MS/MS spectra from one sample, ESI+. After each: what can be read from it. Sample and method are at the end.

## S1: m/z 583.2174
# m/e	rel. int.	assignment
81.034	10.4	C5H5O+
105.070	10.1	C8H9+
107.049	14.2	C7H7O+
115.055	14.7	C9H7+
117.070	10.9	C9H9+
122.036	11.3	C7H6O2+•
133.065	10.6	C9H9O+
137.060	100.0	C8H9O2+
145.064	16.6	C10H9O+
151.039	17.0	C8H7O3+
161.059	15.2	C10H9O2+
167.070	85.7	C9H11O3+
173.060	14.6	C11H9O2+
181.049	13.9	C9H9O4+
205.085	19.1	C12H13O3+
217.086	11.0	C13H13O3+
235.096	16.6
277.107	31.3	C15H17O5+
329.101	15.6	C18H17O6+
459.165	20.3	C24H27O9+
565.206	18.3	C31H33O10+ (H2O lost)
583.215	20.1	C31H35O11+ precursor
Annotation: Ion C31H35O11+, likely [M+H]+ of C31H34O11; structure open. Estimated probability 0.86. Collision energy 27.5.

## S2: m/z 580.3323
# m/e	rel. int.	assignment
67.055	20.5	C5H7+
69.034	23.8	C4H5O+
79.055	14.1	C6H7+
81.070	45.2	C6H9+
85.029	100.0	C4H5O2+
91.055	16.0	C7H7+
93.070	24.9	C7H9+
95.086	42.9	C7H11+
97.029	29.1	C5H5O2+
105.070	52.3	C8H9+
107.086	41.8	C8H11+
109.101	39.1	C8H13+
119.086	33.9	C9H11+
121.101	18.2	C9H13+
127.039	25.1	C6H7O3+
133.101	21.3	C10H13+
135.117	10.0	C10H15+
145.049	40.8	C6H9O4+
147.117	40.3	C11H15+
161.132	10.9	C12H17+
163.060	11.4	C6H11O5+
203.179	59.8	C15H23+
Annotation: Ion C27H50NO12+, likely [M+NH4]+ of C27H46O12; structure open. Estimated probability 0.96. Collision energy 27.5.

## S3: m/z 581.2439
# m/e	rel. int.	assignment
57.034	4.3	C3H5O+
105.070	24.0	C8H9+
133.065	51.0	C9H9O+
137.060	100.0	C8H9O2+
165.091	31.7	C10H13O2+
183.102	22.9	C10H15O3+
257.138	65.2	C13H21O5+
Annotation: Composition C25H41O15+; not identified further. Estimated probability 1.00. Collision energy 27.5.

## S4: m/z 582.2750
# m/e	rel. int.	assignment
69.034	30.1	C4H5O+
69.071	19.5	C5H9+
85.029	6.7	C4H5O2+
97.029	50.1	C5H5O2+
111.117	10.6	C8H15+
115.039	52.7	C5H7O3+
133.049	4.6	C5H9O4+
139.112	10.9	C9H15O+
271.154	100.0	C14H23O5+
Annotation: Best ion formula, uncertain: C25H44NO14+. Estimated probability 0.79. Collision energy 27.5.

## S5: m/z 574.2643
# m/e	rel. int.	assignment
91.055	16.4	C7H7+
107.049	10.7	C7H7O+
119.049	12.4	C8H7O+
129.070	11.1	C10H9+
137.060	100.0	C8H9O2+
151.075	47.8	C9H11O2+
161.060	73.1	C10H9O2+
161.096	18.1	C11H13O+
175.075	21.5	C11H11O2+
189.091	49.4	C12H13O2+
207.101	80.2	C12H15O3+
219.102	27.3	C13H15O3+
253.085	11.7
265.085	15.4	C17H13O3+
285.112	15.0	C17H17O4+
297.111	20.6
311.127	14.1	C19H19O4+
313.142	13.7	C19H21O4+
329.137	35.6	C19H21O5+
331.154	30.6	C19H23O5+
355.154	16.2	C21H23O5+
479.206	13.2	C28H31O7+ (C2H9NO3 lost)
Annotation: Ion C30H40NO10+, likely [M+NH4]+ of C30H36O10; structure open. Estimated probability 0.98. Collision energy 27.5.
Structure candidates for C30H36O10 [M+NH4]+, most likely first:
- COc1cc(C(O)C(CO)Oc2ccc(C3Oc4c(OC)cc(CCCO)cc4C3CO)cc2OC)ccc1O: 38%
- other: 62%

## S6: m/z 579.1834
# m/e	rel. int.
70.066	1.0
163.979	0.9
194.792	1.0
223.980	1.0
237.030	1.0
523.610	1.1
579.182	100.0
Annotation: Not annotated. Collision energy 27.5.

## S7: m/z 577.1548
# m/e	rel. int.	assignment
153.018	4.1	C7H5O4+
271.060	100.0	C15H11O5+
Annotation: Composition C27H29O14+; not identified further. Likely class: Flavonoids. Estimated probability 1.00. Collision energy 27.5.

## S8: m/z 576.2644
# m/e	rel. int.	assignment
67.055	10.4	C5H7+
81.034	11.4	C5H5O+
81.070	5.7	C6H9+
91.055	12.9	C7H7+
95.050	4.2	C6H7O+
109.029	8.1	C6H5O2+
109.101	20.8	C8H13+
119.049	27.5	C8H7O+
137.060	100.0	C8H9O2+
137.096	45.2	C9H13O+
147.044	61.2	C9H7O2+
165.091	48.1	C10H13O2+
179.070	58.7	C10H11O3+
197.081	8.0	C10H13O4+
201.112	5.9	C10H17O4+
309.132	26.9	C16H21O6+
327.144	8.7	C16H23O7+
Annotation: Ion C26H42NO13+, likely [M+NH4]+ of C26H38O13; structure open. Estimated probability 0.98. Collision energy 27.5.

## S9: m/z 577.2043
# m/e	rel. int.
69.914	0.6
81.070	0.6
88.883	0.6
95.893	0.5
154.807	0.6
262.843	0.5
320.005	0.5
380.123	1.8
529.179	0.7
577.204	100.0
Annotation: Unknown. Collision energy 27.5.

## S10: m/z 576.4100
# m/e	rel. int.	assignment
57.071	72.6	C4H9+
87.045	15.8	C4H7O2+
89.060	100.0	C4H9O2+
91.055	7.6	C7H7+
93.070	9.1	C7H9+
104.107	24.4
118.078	5.1
119.086	4.9	C9H11+
121.065	35.3	C8H9O+
131.071	5.7	C6H11O3+
133.086	67.7	C6H13O3+
147.080	13.0	C10H11O+
165.091	17.4	C10H13O2+
177.112	24.2	C8H17O4+
209.117	9.2	C12H17O3+
233.190	22.9	C16H25O+
277.216	37.1	C18H29O2+
321.242	11.0
447.258	18.0	C22H39O9+
459.247	8.3
518.321	11.9
559.383	22.0	C30H55O9+ (NH3 lost)
Annotation: Composition C30H58NO9+; not identified further. Estimated probability 1.00. Collision energy 27.5.

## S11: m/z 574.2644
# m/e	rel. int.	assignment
91.055	21.5	C7H7+
107.049	12.0	C7H7O+
137.060	84.2	C8H9O2+
147.044	13.4	C9H7O2+
151.076	33.7	C9H11O2+
161.059	100.0	C10H9O2+
161.096	22.0	C11H13O+
163.075	12.2	C10H11O2+
175.075	21.0	C11H11O2+
178.050	14.0	C9H8NO3+
189.091	51.1	C12H13O2+
206.045	25.6	C10H8NO4+
207.101	79.1	C12H15O3+
219.102	29.2	C13H15O3+
253.085	13.7	C16H13O3+
265.085	14.9	C17H13O3+
279.102	12.8	C18H15O3+
297.112	41.6	C18H17O4+
329.138	29.3	C19H21O5+
331.152	13.7
355.154	23.8	C21H23O5+
479.206	19.7	C28H31O7+ (C2H9NO3 lost)
Annotation: Composition C30H40NO10+; not identified further. Estimated probability 0.99. Collision energy 27.5.

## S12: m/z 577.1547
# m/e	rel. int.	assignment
271.060	100.0	C15H11O5+
Annotation: Composition C27H29O14+; not identified further. Likely class: Flavonoids. Estimated probability 1.00. Collision energy 27.5.

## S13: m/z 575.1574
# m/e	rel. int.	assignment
317.078	1.1
413.105	8.8	C16H22NaO11+
461.126	0.7	C17H26NaO13+
575.158	100.0	C22H32NaO16+ precursor
Annotation: Ion C22H32NaO16+, likely [M+Na]+ of C22H32O16; structure open. Estimated probability 0.97. Collision energy 27.5.
Structure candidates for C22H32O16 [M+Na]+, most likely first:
- O=C1CCC(=O)OCC2OC(OCC(=O)CCC(=O)OCC3OC(OC1)C(O)C(O)C3O)C(O)C(O)C2O: 13%
- other: 87%

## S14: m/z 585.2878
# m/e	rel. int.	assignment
105.070	1.9	C8H9+
133.065	1.9	C9H9O+
137.060	2.3	C8H9O2+
153.054	1.7	C8H9O3+
161.060	2.5	C10H9O2+
167.071	2.2	C9H11O3+
181.049	1.9	C9H9O4+
187.076	1.9	C12H11O2+
305.085	2.5	C10H18NaO9+
339.122	3.3
363.089	39.4	C12H20NaO11+
365.105	27.3	C12H22NaO11+
501.232	2.8
585.288	100.0	C27H46NaO12+ precursor
Annotation: Ion C27H46NaO12+, likely [M+Na]+ of C27H46O12; structure open. Estimated probability 0.93. Collision energy 27.5.

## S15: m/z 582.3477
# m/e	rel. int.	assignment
67.055	29.7	C5H7+
69.071	35.6	C5H9+
79.055	27.7	C6H7+
81.070	100.0	C6H9+
85.029	85.2	C4H5O2+
93.070	41.2	C7H9+
95.086	60.1	C7H11+
97.029	29.9	C5H5O2+
97.065	28.2	C6H9O+
105.018	25.1	C3H5O4+
105.070	27.5	C8H9+
107.086	48.8	C8H11+
109.101	28.5	C8H13+
121.101	41.6	C9H13+
123.117	24.5	C9H15+
127.039	36.0	C6H7O3+
135.116	24.1	C10H15+
145.049	36.3	C6H9O4+
149.132	27.6	C11H17+
205.196	39.6	C15H25+
223.206	21.3	C15H27O+
346.273	30.6
Annotation: Ion C27H52NO12+, likely [M+NH4]+ of C27H48O12; structure open. Estimated probability 0.94. Collision energy 27.5.

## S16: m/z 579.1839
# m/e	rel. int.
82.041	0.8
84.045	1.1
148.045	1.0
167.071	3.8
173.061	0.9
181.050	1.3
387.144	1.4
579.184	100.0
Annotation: Unknown. Collision energy 27.5.

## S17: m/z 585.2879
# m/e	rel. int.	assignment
305.083	4.9	C10H18NaO9+
363.089	11.9	C12H20NaO11+
365.105	58.0	C12H22NaO11+
585.288	100.0	C27H46NaO12+ precursor
Annotation: Ion C27H46NaO12+, likely [M+Na]+ of C27H46O12; structure open. Likely class: Prenol lipids. Estimated probability 0.97. Collision energy 27.5.

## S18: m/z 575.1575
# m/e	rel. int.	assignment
299.073	0.5
317.083	1.5	C11H18NaO9+
413.104	8.2	C16H22NaO11+
461.127	0.9	C17H26NaO13+
575.158	100.0	C22H32NaO16+ precursor
Annotation: Ion C22H32NaO16+, likely [M+Na]+ of C22H32O16; structure open. Estimated probability 0.97. Collision energy 27.5.
Structure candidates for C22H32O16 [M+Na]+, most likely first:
- O=C1CCC(=O)OCC2OC(OCC(=O)CCC(=O)OCC3OC(OC1)C(O)C(O)C3O)C(O)C(O)C2O: 13%
- other: 87%

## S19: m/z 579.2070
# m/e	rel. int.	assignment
117.070	5.0	C9H9+
123.044	5.3	C7H7O2+
145.065	9.0	C10H9O+
167.070	100.0	C9H11O3+
173.060	20.2	C11H9O2+
181.049	23.4	C9H9O4+
233.080	4.5	C13H13O4+
387.143	16.8	C21H23O7+
417.155	11.7	C22H25O8+
579.203	46.1	C28H35O13+ precursor
Annotation: Composition C28H35O13+; not identified further. Likely class: Lignan glycosides. Estimated probability 1.00. Collision energy 27.5.

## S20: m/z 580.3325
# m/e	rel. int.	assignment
67.055	21.0	C5H7+
69.071	13.1	C5H9+
79.055	11.8	C6H7+
81.070	44.5	C6H9+
85.029	23.6	C4H5O2+
91.055	31.8	C7H7+
93.070	100.0	C7H9+
95.086	34.1	C7H11+
105.070	40.9	C8H9+
107.086	41.0	C8H11+
109.101	56.0	C8H13+
111.081	22.3	C7H11O+
119.086	35.6	C9H11+
121.101	23.6	C9H13+
123.117	14.4	C9H15+
133.101	20.5	C10H13+
135.117	44.2	C10H15+
145.049	15.2	C6H9O4+
147.117	42.2	C11H15+
161.132	11.0	C12H17+
163.060	10.7	C6H11O5+
203.179	36.3	C15H23+
Annotation: Ion C27H50NO12+, likely [M+NH4]+ of C27H46O12; structure open. Likely class: Prenol lipids. Estimated probability 0.97. Collision energy 27.5.

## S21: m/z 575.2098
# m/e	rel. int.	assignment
70.066	0.5
137.060	0.5	C8H9O2+
159.041	2.2	C8H8NaO2+
177.054	0.5	C10H9O3+
185.043	1.0	C6H10NaO5+
394.140	0.8	C21H23NaO6+•
397.127	0.8	C20H22NaO7+
412.150	1.9	C21H25NaO7+•
413.157	6.3	C21H26NaO7+
575.210	100.0	C27H36NaO12+ precursor
Annotation: Ion C27H36NaO12+, likely [M+Na]+ of C27H36O12; structure open. Estimated probability 0.96. Collision energy 27.5.

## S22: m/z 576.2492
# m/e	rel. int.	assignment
55.019	7.4	C3H3O+
57.034	15.3	C3H5O+
61.029	12.9	C2H5O2+
69.034	34.4	C4H5O+
73.029	28.0	C3H5O2+
81.034	8.2	C5H5O+
85.029	100.0	C4H5O2+
91.039	4.6	C3H7O3+
97.029	58.4	C5H5O2+
99.044	5.0	C5H7O2+
109.029	9.0	C6H5O2+
115.039	23.5	C5H7O3+
127.039	34.7	C6H7O3+
133.049	34.0	C5H9O4+
145.049	51.9	C6H9O4+
163.060	25.4	C6H11O5+
223.059	6.2
241.070	7.6	C11H13O6+
259.081	10.2	C11H15O7+
277.091	4.2	C11H17O8+
295.102	8.2	C11H19O9+
Annotation: Ion C22H42NO16+, likely [M+NH4]+ of C22H38O16; structure open. Estimated probability 0.97. Collision energy 27.5.

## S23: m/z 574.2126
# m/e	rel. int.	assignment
103.054	7.0	C8H7+
115.039	4.4	C5H7O3+
120.081	100.0
166.086	48.1	C9H12NO2+
Annotation: Level 4: C25H36NO14+. Collision energy 27.5.

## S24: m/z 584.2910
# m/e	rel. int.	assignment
81.070	36.5	C6H9+
83.050	19.5	C5H7O+
85.029	41.9	C4H5O2+
95.086	22.4	C7H11+
97.065	19.9	C6H9O+
107.086	22.4	C8H11+
109.102	46.8	C8H13+
119.086	25.2	C9H11+
121.101	73.6	C9H13+
123.081	54.5	C8H11O+
137.096	40.2	C9H13O+
147.117	20.6	C11H15+
149.096	23.4	C10H13O+
161.133	31.7	C12H17+
163.112	28.8	C11H15O+
179.143	20.1	C12H19O+
181.122	72.0	C11H17O2+
189.127	51.2	C13H17O+
207.138	100.0	C13H19O2+
225.148	93.0	C13H21O3+
243.159	79.8	C13H23O4+
325.101	29.6
Annotation: Composition C25H46NO14+; not identified further. Estimated probability 1.00. Collision energy 27.5.

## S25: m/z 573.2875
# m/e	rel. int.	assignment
275.072	1.2
333.079	29.1	C11H18NaO10+
335.094	22.2	C11H20NaO10+
573.287	100.0	C26H46NaO12+ precursor
Annotation: Ion C26H46NaO12+, likely [M+Na]+ of C26H46O12; structure open. Estimated probability 0.99. Collision energy 27.5.

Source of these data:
Source given for the study: Clematis chinensis
Instrument: Q Exactive
Study: Reference metabolome of Clematis chinensis, several tissues, redundant spectra removed
